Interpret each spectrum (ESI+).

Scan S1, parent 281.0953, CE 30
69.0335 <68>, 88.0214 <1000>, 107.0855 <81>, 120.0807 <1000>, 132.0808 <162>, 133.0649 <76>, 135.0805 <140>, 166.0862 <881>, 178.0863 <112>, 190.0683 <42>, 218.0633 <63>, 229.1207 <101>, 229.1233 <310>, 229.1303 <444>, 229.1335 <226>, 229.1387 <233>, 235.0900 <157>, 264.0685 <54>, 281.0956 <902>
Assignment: Likely formula C13H16N2O3S ([M+H]+, ion C13H17N2O3S+). Class: Carboxylic acids and derivatives. Estimated probability 0.87.
Fragment ions: 281.0956: C13H17N2O3S+ (precursor) | 264.0685: C13H14NO3S+ loss of NH3 | 235.0900: C12H15N2OS+ loss of CH2O2 | 218.0633: C12H12NOS+ loss of CH5NO2 | 190.0683: C11H12NS+ loss of C2H5NO3 | 178.0863: C10H12NO2+ | 166.0862: C9H12NO2+ | 135.0805: C9H11O+ | 133.0649: C9H9O+ | 132.0808: C9H10N+ | 120.0807: C8H10N+ | 107.0855: C8H11+ | 88.0214: C3H6NS+ | 69.0335: C4H5O+
Chance of each structure for C13H16N2O3S [M+H]+: 3-phenyl-2-(1,3-thiazolidine-4-carbonylamino)propanoic acid, O=C(O)C(Cc1ccccc1)NC(=O)C1CSCN1 (0.16) | O=C(O)C(Cc1ccccc1)NC(=O)C1NCCS1 (in silico) (0.13) | other (0.71)

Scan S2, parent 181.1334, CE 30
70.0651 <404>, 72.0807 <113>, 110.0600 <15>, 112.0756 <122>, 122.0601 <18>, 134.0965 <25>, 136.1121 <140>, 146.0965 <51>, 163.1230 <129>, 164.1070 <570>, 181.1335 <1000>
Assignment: Composition C10H17N2O+; not identified further. Estimated probability 1.00.
Fragment ions: 181.1335: C10H17N2O+ (precursor) | 164.1070: C10H14NO+ loss of NH3 | 163.1230: C10H15N2+ loss of H2O | 146.0965: C10H12N+ loss of H2O + NH3 | 136.1121: C9H14N+ loss of CH3NO | 134.0965: C9H12N+ loss of CH5NO | 112.0756: C6H10NO+ loss of C4H7N | 72.0807: C4H10N+ | 70.0651: C4H8N+

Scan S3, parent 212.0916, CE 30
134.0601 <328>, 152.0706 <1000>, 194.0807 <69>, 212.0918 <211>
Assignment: Likely formula C10H13NO4 ([M+H]+, ion C10H14NO4+). Estimated probability 0.98.
Fragment ions: 212.0918: C10H14NO4+ (precursor) | 194.0807: C10H12NO3+ loss of H2O | 152.0706: C8H10NO2+ loss of C2H4O2 | 134.0601: C8H8NO+ loss of C2H6O3
Chance of each structure for C10H13NO4 [M+H]+: CC(=O)OCc1c(CO)cnc(C)c1O (0.08) | CC(=O)OCc1cnc(C)c(O)c1CO (in silico) (0.03) | other (0.89)

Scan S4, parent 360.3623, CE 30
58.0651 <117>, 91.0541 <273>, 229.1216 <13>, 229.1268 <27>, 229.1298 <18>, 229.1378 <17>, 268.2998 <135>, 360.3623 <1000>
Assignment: Cetalkonium, CCCCCCCCCCCCCCCC[N+](C)(C)Cc1ccccc1 or a close isomer (C25H46N, [M]+). Class: Benzene and substituted derivatives. Estimated probability 0.96.
Fragment ions: 360.3623: C25H46N+ (precursor) | 268.2998: C18H38N+ loss of C7H8 | 91.0541: C7H7+ | 58.0651: C3H8N+
Chance of each structure for C25H46N [M]+: Cetalkonium, CCCCCCCCCCCCCCCC[N+](C)(C)Cc1ccccc1 (0.96) | other (0.04)

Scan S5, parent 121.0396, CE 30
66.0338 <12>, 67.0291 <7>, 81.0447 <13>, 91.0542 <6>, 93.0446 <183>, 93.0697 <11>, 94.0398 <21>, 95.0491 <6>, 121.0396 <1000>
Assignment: Composition C6H5N2O+; not identified further. Estimated probability 1.00.
Fragment ions: 121.0396: C6H5N2O+ (precursor) | 93.0446: C5H5N2+ loss of CO | 67.0291: C3H3N2+ loss of C3H2O | 66.0338: C4H4N+ loss of C2HNO

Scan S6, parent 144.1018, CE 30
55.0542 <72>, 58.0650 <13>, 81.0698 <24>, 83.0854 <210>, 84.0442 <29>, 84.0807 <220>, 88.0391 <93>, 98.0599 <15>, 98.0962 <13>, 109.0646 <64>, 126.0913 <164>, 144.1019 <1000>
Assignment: Composition C7H14NO2+; not identified further. Estimated probability 0.99.
Fragment ions: 144.1019: C7H14NO2+ (precursor) | 126.0913: C7H12NO+ loss of H2O | 109.0646: C7H9O+ loss of H2O + NH3 | 98.0962: C6H12N+ loss of CH2O2 | 98.0599: C5H8NO+ loss of C2H6O | 88.0391: C3H6NO2+ loss of C4H8 | 84.0807: C5H10N+ loss of C2H4O2 | 84.0442: C4H6NO+ loss of C3H8O | 83.0854: C6H11+ loss of CH3NO2 | 81.0698: C6H9+ loss of CH5NO2 | 58.0650: C3H8N+ loss of C4H6O2 | 55.0542: C4H7+ loss of C3H7NO2

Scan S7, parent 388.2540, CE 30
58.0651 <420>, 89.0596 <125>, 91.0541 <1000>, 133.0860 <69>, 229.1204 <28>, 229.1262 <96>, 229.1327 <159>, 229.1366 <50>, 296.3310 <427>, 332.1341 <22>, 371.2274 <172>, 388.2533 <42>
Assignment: Composition C16H38NO9+; not identified further. Class: Organooxygen compounds. Estimated probability 0.98.
Fragment ions: 388.2533: C16H38NO9+ (precursor) | 371.2274: C16H35O9+ loss of NH3 | 133.0860: C6H13O3+ | 91.0541: C7H7+ | 89.0596: C4H9O2+

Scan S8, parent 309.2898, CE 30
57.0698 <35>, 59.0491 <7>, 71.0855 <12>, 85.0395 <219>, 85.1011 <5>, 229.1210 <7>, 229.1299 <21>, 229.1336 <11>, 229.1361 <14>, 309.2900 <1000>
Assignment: Composition C19H37N2O+; not identified further. Estimated probability 0.92.
Fragment ions: 309.2900: C19H37N2O+ (precursor) | 85.0395: C3H5N2O+ | 71.0855: C5H11+ | 57.0698: C4H9+
Chance of each structure for C19H36N2O [M+H]+: 5-hexadecoxy-1H-pyrazole, CCCCCCCCCCCCCCCCOc1ccn[nH]1 (0.20) | 4-hexadecoxy-1H-pyrazole, CCCCCCCCCCCCCCCCOC1=CNN=C1 (0.06) | other (0.74)
